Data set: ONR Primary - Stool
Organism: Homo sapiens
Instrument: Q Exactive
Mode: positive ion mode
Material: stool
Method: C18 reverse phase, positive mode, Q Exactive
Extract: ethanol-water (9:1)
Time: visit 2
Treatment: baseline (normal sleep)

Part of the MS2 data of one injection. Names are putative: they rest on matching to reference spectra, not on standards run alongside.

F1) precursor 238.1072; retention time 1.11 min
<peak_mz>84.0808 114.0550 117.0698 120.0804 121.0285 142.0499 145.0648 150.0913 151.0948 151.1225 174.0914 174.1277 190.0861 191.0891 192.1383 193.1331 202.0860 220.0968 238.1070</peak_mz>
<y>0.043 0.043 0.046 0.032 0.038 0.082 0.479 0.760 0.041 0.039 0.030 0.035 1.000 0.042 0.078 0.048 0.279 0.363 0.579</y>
<label>"C5H10N+" "C5H8NO2+" "C9H9+" "" "" "C6H8NO3+ loss of C6H8O" "C10H9O+ loss of C2H7NO3" "C9H12NO+ loss of C3H4O3" "" "" "" "" "C11H12NO2+ loss of CH4O2" "" "" "" "C12H12NO2+ loss of 2 H2O" "C12H14NO3+ loss of H2O" "precursor"</label>
What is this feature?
C12H16NO4+; most likely C12H15NO4 as [M+H]+. No structure assigned. Estimated probability 0.85.

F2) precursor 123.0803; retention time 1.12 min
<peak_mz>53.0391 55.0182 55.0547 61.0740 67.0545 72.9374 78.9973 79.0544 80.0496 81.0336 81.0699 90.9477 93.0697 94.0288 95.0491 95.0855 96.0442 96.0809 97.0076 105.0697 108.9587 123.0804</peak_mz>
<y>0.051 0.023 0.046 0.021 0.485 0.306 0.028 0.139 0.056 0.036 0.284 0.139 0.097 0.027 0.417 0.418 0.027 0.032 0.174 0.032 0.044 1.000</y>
<label>"C4H5+ loss of C4H6O" "C3H3O+ loss of C5H8" "C4H7+ loss of C4H4O" "" "C5H7+ loss of C3H4O" "" "" "C6H7+ loss of C2H4O" "" "C5H5O+ loss of C3H6" "C6H9+ loss of C2H2O" "" "C7H9+ loss of CH2O" "" "C6H7O+ loss of C2H4" "C7H11+ loss of CO" "" "" "" "C8H9+ loss of H2O" "" "precursor"</label>
What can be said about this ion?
Ion formula C8H11O+; adduct and structure open. Estimated probability 1.00.

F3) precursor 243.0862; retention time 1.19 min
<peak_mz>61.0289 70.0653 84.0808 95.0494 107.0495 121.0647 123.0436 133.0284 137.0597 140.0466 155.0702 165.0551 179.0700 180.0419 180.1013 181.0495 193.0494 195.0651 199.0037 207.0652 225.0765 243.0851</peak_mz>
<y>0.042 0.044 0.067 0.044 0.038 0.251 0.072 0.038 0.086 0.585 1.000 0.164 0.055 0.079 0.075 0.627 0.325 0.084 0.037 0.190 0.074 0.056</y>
<label>"C2H5O2+" "" "" "C6H7O+" "" "C8H9O+" "C7H7O2+" "" "C8H9O2+" "C7H8O3+•" "C8H11O3+ loss of C3H4O3" "C9H9O3+ loss of C2H6O3" "C10H11O3+ loss of CH2O2 + H2O" "" "" "C9H9O4+ loss of C2H6O2" "C10H9O4+ loss of CH6O2" "C10H11O4+ loss of CH4O2" "" "C11H11O4+ loss of 2 H2O" "C11H13O5+ loss of H2O" "precursor"</label>
Which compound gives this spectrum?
C11H15O6+; most likely C11H14O6 as [M+H]+. No structure assigned. Likely class: Organooxygen compounds. Estimated probability 0.96.
Structure candidates for C11H14O6 [M+H]+, most likely first: 0.48 2,3-dihydroxy-1-(4-hydroxy-3,5-dimethoxyphenyl)propan-1-one, COc1cc(C(=O)C(O)CO)cc(OC)c1O; 0.04 methyl 2-hydroxy-2-(4-hydroxy-3,5-dimethoxyphenyl)acetate, COC(=O)C(O)c1cc(OC)c(O)c(OC)c1; 0.48 other

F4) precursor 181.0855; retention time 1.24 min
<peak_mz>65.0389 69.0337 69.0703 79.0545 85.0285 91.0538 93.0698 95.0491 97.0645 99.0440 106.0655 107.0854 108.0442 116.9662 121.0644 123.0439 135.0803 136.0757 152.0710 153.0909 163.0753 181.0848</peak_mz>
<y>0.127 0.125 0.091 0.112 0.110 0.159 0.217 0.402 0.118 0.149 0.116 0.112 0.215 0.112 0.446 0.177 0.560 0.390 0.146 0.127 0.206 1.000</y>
<label>"C5H5+" "C4H5O+" "C5H9+" "C6H7+" "C4H5O2+ loss of C6H8O" "C7H7+ loss of C3H6O3" "C7H9+ loss of C3H4O3" "C6H7O+ loss of C4H6O2" "C6H9O+ loss of C4H4O2" "C5H7O2+ loss of C5H6O" "" "C8H11+ loss of C2H2O3" "" "" "C8H9O+ loss of C2H4O2" "C7H7O2+ loss of C3H6O" "C9H11O+ loss of CH2O2" "" "" "C9H13O2+ loss of CO" "C10H11O2+ loss of H2O" "precursor"</label>
Identity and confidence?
Ion formula C10H13O3+; adduct and structure open. Estimated probability 0.99.

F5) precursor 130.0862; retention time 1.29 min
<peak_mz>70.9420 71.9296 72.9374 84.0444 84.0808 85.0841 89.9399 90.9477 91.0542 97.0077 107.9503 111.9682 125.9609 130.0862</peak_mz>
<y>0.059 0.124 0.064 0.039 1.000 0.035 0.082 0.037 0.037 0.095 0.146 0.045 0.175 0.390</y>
<label>"" "" "" "" "C5H10N+ loss of CH2O2" "" "" "" "" "" "" "" "" "precursor"</label>
What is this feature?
C6H12NO2+; most likely C6H11NO2 as [M+H]+. No structure assigned. Estimated probability 0.98.
Structure candidates for C6H11NO2 [M+H]+, most likely first: 0.24 Pipecolic acid, O=C(O)C1CCCCN1; 0.04 N-Methyl-L-proline, CN1CCCC1C(=O)O; 0.72 other

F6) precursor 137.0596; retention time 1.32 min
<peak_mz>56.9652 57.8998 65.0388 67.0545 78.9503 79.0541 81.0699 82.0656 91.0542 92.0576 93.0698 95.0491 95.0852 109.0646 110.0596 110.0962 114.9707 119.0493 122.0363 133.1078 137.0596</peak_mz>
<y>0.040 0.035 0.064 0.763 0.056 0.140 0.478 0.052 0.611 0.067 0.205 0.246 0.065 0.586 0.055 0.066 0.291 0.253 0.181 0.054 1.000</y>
<label>"" "" "C5H5+ loss of C3H4O2" "C5H7+ loss of C3H2O2" "" "C6H7+ loss of C2H2O2" "C6H9+ loss of C2O2" "" "C7H7+ loss of CH2O2" "" "C7H9+ loss of CO2" "C6H7O+ loss of C2H2O" "" "C7H9O+ loss of CO" "" "" "" "C8H7O+ loss of H2O" "C7H6O2+•" "" "precursor"</label>
What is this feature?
Ion formula C8H9O2+; adduct and structure open. Estimated probability 1.00.

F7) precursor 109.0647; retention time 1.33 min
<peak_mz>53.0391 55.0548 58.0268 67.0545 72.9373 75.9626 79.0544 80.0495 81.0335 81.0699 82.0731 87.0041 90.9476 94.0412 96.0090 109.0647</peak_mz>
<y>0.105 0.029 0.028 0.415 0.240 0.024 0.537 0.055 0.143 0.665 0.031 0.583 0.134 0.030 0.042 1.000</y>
<label>"C4H5+ loss of C3H4O" "C4H7+ loss of C3H2O" "" "C5H7+ loss of C2H2O" "" "" "C6H7+ loss of CH2O" "" "C5H5O+ loss of C2H4" "C6H9+ loss of CO" "" "" "" "" "" "precursor"</label>
What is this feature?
C7H9O+; most likely C7H8O as [M+H]+. No structure assigned. Estimated probability 0.95.
Structure candidates for C7H8O [M+H]+, most likely first: 0.06 2-Allylfuran, C=CCc1ccco1; 0.04 3-prop-2-enylfuran, C=CCc1ccoc1; 0.90 other

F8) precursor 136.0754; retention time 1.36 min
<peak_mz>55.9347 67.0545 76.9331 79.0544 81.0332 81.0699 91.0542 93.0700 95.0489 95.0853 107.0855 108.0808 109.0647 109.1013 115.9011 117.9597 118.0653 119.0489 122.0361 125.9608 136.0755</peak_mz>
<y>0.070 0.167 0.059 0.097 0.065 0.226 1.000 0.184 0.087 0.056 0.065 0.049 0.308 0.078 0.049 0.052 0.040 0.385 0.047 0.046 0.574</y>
<label>"" "C5H7+ loss of C3H3NO" "" "C6H7+ loss of C2H3NO" "C5H5O+ loss of C3H5N" "C6H9+ loss of C2HNO" "C7H7+ loss of CH3NO" "C7H9+ loss of HNCO" "C6H7O+ loss of C2H3N" "" "" "C7H10N+ loss of CO" "C7H9O+ loss of HCN" "" "" "" "C8H8N+ loss of H2O" "C8H7O+ loss of NH3" "" "" "precursor"</label>
Identity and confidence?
Ion formula C8H10NO+; adduct and structure open. Estimated probability 1.00.

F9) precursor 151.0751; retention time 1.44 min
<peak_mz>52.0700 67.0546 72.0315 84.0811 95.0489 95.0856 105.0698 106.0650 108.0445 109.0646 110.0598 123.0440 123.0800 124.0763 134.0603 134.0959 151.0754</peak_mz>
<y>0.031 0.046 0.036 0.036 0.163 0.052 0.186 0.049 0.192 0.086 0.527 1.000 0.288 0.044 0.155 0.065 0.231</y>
<label>"" "C5H7+ loss of C4H4O2" "" "" "C6H7O+ loss of C3H4O" "C7H11+ loss of C2O2" "C8H9+ loss of CH2O2" "" "" "C7H9O+ loss of C2H2O" "" "C7H7O2+ loss of C2H4" "C8H11O+ loss of CO" "" "" "" "precursor"</label>
Identity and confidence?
Ion formula C9H11O2+; adduct and structure open. Estimated probability 0.94.

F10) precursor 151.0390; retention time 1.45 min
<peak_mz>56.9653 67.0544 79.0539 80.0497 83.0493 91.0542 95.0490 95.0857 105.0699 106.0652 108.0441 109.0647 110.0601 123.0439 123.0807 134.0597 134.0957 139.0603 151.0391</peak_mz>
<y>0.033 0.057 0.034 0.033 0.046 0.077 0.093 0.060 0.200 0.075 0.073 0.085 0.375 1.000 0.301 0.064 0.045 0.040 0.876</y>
<label>"" "C5H7+ loss of C3O3" "" "" "" "" "C6H7O+ loss of C2O2" "" "" "" "" "" "" "C7H7O2+ loss of CO" "" "" "" "" "precursor"</label>
What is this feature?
Ion formula C8H7O3+; adduct and structure open. Estimated probability 1.00.
Structure candidates, most likely first: 0.07 2,6-bis(hydroxymethyl)cyclohexa-2,5-diene-1,4-dione, O=C1C=C(CO)C(=O)C(CO)=C1 as [M+H-H2O]+; 0.04 4-methyl-3,6-dioxocyclohexa-1,4-diene-1-carbaldehyde, CC1=CC(=O)C(C=O)=CC1=O as [M+H]+; 0.03 3,5-dihydroxy-4,6-dimethylcyclohexa-3,5-diene-1,2-dione, CC1=C(O)C(=O)C(=O)C(C)=C1O as [M+H-H2O]+; 0.86 other

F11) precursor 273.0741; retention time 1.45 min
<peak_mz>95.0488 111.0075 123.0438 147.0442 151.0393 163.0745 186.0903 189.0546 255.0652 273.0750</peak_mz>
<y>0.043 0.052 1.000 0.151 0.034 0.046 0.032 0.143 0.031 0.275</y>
<label>"C6H7O+" "C5H3O3+" "C7H7O2+" "C9H7O2+" "" "" "" "C11H9O3+ loss of C4H4O2" "" "precursor"</label>
What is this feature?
Ion formula C15H13O5+; adduct and structure open. Estimated probability 1.00.

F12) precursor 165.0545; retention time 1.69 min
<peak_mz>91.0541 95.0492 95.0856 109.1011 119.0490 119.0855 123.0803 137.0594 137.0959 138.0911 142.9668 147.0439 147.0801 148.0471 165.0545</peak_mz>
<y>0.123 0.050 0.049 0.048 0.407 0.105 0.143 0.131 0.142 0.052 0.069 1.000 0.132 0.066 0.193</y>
<label>"C7H7+ loss of C2H2O3" "C6H7O+ loss of C3H2O2" "" "" "C8H7O+ loss of CH2O2" "" "" "C8H9O2+ loss of CO" "" "" "" "C9H7O2+ loss of H2O" "" "" "precursor"</label>
What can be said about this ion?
Ion formula C9H9O3+; adduct and structure open. Estimated probability 1.00.

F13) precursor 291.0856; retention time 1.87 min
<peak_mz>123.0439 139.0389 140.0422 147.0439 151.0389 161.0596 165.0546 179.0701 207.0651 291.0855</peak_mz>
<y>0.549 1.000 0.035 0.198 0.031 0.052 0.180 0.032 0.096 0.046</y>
<label>"C7H7O2+" "C7H7O3+" "" "C9H7O2+" "C8H7O3+" "C10H9O2+" "C9H9O3+" "C10H11O3+" "C11H11O4+ loss of C4H4O2" "precursor"</label>
Annotation?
epicatechin, C15H14O6, [M+H]+, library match (level 2). SMILES Oc1cc(O)c2c(c1)OC(c1ccc(O)c(O)c1)C(O)C2 Alternative with the same formula: 3`,4,4`,5,7-Pentahydroxyflavan (Oc1cc(O)c2c(c1)OC(c1ccc(O)c(O)c1)CC2O).

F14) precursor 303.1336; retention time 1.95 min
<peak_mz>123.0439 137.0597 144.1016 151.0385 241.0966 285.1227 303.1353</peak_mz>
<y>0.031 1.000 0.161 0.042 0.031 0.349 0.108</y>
<label>"" "C8H9O2+" "C7H14NO2+" "C8H7O3+" "" "C16H17N2O3+ loss of H2O" "precursor"</label>
Which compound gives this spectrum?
Ion formula probably C16H19N2O4+. Estimated probability 0.77.

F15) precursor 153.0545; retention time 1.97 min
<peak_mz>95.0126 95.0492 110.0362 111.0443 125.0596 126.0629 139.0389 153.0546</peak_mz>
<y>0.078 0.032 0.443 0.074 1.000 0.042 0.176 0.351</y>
<label>"C5H3O2+ loss of C3H6O" "" "C6H6O2+•" "C6H7O2+ loss of C2H2O" "C7H9O2+ loss of CO" "" "C7H7O3+ loss of CH2" "precursor"</label>
Best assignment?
Ion formula C8H9O3+; adduct and structure open. Estimated probability 1.00.

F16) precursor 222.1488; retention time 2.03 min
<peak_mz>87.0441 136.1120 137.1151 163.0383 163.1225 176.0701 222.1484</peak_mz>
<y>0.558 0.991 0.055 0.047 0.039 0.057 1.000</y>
<label>"C4H7O2+" "C9H14N+ loss of C4H6O2" "" "" "" "" "precursor"</label>
Best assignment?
Ion formula C13H20NO2+; adduct and structure open. Estimated probability 0.99.

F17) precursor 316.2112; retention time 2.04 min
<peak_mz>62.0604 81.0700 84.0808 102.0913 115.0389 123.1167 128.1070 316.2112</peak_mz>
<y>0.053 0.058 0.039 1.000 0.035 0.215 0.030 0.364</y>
<label>"C2H8NO+" "C6H9+" "" "C5H12NO+" "" "C9H15+" "" "precursor"</label>
What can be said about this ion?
C16H30NO5+; most likely C16H29NO5 as [M+H]+. No structure assigned. Estimated probability 0.91.
Structure candidates for C16H29NO5 [M+H]+, most likely first: 0.11 COC(=O)CCC(=O)OCCN1C(C)(C)CC(O)CC1(C)C; 0.03 CC1(C)CC(OC(=O)CCCC(=O)O)CC(C)(C)N1CCO (in silico); 0.03 COC(=O)CCC(=O)OC1CC(C)(C)N(CCO)C(C)(C)C1 (in silico); 0.83 other

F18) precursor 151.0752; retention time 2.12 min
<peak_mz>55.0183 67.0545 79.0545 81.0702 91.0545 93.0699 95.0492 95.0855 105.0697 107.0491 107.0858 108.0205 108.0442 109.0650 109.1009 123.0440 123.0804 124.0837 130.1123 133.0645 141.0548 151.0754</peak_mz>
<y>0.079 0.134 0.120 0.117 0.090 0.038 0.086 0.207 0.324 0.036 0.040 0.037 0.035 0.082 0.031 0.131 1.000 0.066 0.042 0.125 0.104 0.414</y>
<label>"C3H3O+ loss of C6H8O" "C5H7+ loss of C4H4O2" "C6H7+ loss of C3H4O2" "C6H9+ loss of C3H2O2" "C7H7+ loss of C2H4O2" "" "C6H7O+ loss of C3H4O" "C7H11+ loss of C2O2" "C8H9+ loss of CH2O2" "" "" "" "" "C7H9O+ loss of C2H2O" "" "C7H7O2+ loss of C2H4" "C8H11O+ loss of CO" "" "" "C9H9O+ loss of H2O" "" "precursor"</label>
Best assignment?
Ion formula C9H11O2+; adduct and structure open. Estimated probability 1.00.
Structure candidates for C9H12O3 [M+H-H2O]+, most likely first: 0.12 4-(cyclopenten-1-yl)-4-oxobutanoic acid, O=C(O)CCC(=O)C1=CCCC1; 0.08 3-(4-oxocyclohex-2-en-1-yl)propanoic acid, O=C(O)CCC1C=CC(=O)CC1; 0.80 other

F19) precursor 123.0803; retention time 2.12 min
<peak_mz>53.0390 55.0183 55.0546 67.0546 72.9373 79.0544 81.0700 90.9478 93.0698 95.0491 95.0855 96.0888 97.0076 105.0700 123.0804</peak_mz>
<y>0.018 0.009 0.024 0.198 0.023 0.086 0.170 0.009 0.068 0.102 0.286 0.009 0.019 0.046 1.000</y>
<label>"C4H5+ loss of C4H6O" "" "C4H7+ loss of C4H4O" "C5H7+ loss of C3H4O" "" "C6H7+ loss of C2H4O" "C6H9+ loss of C2H2O" "" "C7H9+ loss of CH2O" "C6H7O+ loss of C2H4" "C7H11+ loss of CO" "" "" "C8H9+ loss of H2O" "precursor"</label>
What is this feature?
Ion formula C8H11O+; adduct and structure open. Estimated probability 1.00.

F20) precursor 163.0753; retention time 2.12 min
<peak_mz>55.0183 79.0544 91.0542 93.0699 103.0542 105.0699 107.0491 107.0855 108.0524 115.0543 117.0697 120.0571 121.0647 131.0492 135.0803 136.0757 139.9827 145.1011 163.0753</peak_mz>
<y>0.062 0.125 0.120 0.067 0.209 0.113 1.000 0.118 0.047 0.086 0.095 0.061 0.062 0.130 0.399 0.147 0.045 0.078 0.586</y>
<label>"C3H3O+" "C6H7+ loss of C4H4O2" "C7H7+ loss of C3H4O2" "C7H9+ loss of C3H2O2" "C8H7+ loss of C2H4O2" "C8H9+ loss of C2H2O2" "C7H7O+ loss of C3H4O" "C8H11+ loss of C2O2" "" "C9H7+ loss of CH4O2" "C9H9+ loss of CH2O2" "" "C8H9O+ loss of C2H2O" "C9H7O+ loss of CH4O" "C9H11O+ loss of CO" "" "" "" "precursor"</label>
Identity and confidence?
Ion formula C10H11O2+; adduct and structure open. May be an in-source fragment. Estimated probability 1.00.

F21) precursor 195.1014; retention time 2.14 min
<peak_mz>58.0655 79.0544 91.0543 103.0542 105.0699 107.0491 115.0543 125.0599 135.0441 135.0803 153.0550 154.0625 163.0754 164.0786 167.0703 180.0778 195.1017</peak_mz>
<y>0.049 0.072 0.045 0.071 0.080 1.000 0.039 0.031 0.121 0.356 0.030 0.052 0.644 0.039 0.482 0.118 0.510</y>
<label>"" "C6H7+" "C7H7+" "C8H7+ loss of C3H8O3" "C8H9+ loss of C3H6O3" "C7H7O+ loss of C4H8O2" "" "" "C8H7O2+ loss of C3H8O" "C9H11O+ loss of C2H4O2" "" "" "C10H11O2+ loss of CH4O" "" "C9H11O3+ loss of C2H4" "C10H12O3+•" "precursor"</label>
What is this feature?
Ion formula C11H15O3+; adduct and structure open. Estimated probability 1.00.

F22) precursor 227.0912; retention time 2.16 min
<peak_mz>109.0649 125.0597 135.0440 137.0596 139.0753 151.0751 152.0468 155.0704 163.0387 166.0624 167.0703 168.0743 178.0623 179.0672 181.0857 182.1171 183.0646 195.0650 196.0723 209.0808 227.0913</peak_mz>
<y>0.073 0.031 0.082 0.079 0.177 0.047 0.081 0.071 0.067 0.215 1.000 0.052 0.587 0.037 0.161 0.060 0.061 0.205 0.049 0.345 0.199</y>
<label>"C7H9O+" "" "C8H7O2+ loss of C3H8O3" "C8H9O2+ loss of C3H6O3" "C8H11O2+ loss of C3H4O3" "C9H11O2+ loss of C2H4O3" "" "C8H11O3+ loss of C3H4O2" "C9H7O3+ loss of C2H8O2" "C9H10O3+•" "C9H11O3+ loss of C2H4O2" "" "C10H10O3+•" "" "C10H13O3+ loss of CH2O2" "" "C9H11O4+ loss of C2H4O" "C10H11O4+ loss of CH4O" "" "C11H13O4+ loss of H2O" "precursor"</label>
What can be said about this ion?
Ion formula C11H15O5+; adduct and structure open. Estimated probability 1.00.

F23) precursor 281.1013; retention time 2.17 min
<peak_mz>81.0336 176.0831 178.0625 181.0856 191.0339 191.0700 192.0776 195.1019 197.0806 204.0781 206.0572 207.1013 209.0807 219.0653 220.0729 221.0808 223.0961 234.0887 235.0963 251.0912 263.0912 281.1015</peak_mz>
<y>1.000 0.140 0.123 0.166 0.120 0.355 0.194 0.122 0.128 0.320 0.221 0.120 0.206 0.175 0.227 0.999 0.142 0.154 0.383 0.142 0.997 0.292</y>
<label>"C5H5O+" "C11H12O2+•" "C10H10O3+•" "C10H13O3+" "C10H7O4+ loss of C4H10O2" "C11H11O3+ loss of C3H6O3" "C11H12O3+•" "C11H15O3+ loss of C3H2O3" "C10H13O4+ loss of C4H4O2" "C12H12O3+•" "C11H10O4+•" "C12H15O3+ loss of C2H2O3" "C11H13O4+ loss of C3H4O2" "C12H11O4+ loss of C2H6O2" "C12H12O4+•" "C12H13O4+ loss of C2H4O2" "C12H15O4+ loss of C2H2O2" "C13H14O4+•" "C13H15O4+ loss of CH2O2" "C13H15O5+ loss of CH2O" "C14H15O5+ loss of H2O" "precursor"</label>
What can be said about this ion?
Ion formula C14H17O6+; adduct and structure open. Estimated probability 0.99.

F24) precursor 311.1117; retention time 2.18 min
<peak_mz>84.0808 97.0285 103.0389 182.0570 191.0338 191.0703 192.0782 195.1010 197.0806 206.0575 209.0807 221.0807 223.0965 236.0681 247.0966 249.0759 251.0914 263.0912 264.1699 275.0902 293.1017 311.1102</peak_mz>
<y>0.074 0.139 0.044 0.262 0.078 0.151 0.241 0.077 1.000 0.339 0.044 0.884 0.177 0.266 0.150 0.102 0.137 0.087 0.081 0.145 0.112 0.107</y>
<label>"" "C5H5O2+" "C4H7O3+" "C9H10O4+•" "C10H7O4+" "C11H11O3+" "C11H12O3+•" "C11H15O3+" "C10H13O4+" "C11H10O4+•" "C11H13O4+" "C12H13O4+ loss of C3H6O3" "C12H15O4+ loss of C3H4O3" "C12H12O5+•" "C14H15O4+ loss of CH2O2 + H2O" "C13H13O5+ loss of C2H6O2" "C13H15O5+ loss of C2H4O2" "C14H15O5+ loss of CH4O2" "" "C15H15O5+ loss of 2 H2O" "C15H17O6+ loss of H2O" "precursor"</label>
What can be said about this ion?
Ion formula C15H19O7+; adduct and structure open. Estimated probability 0.99.

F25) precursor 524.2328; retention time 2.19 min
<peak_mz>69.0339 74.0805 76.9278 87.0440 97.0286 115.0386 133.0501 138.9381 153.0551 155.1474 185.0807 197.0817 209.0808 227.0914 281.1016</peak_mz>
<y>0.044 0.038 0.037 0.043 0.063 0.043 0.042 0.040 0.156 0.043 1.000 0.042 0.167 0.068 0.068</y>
<label>"C4H5O+" "" "" "C4H7O2+" "C5H5O2+" "C5H7O3+" "C5H9O4+" "" "C8H9O3+" "" "C9H13O4+" "C10H13O4+" "C11H13O4+" "C11H15O5+" "C14H17O6+"</label>
What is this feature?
C22H38NO13+; most likely C22H34O13 as [M+NH4]+. No structure assigned. Estimated probability 0.98.
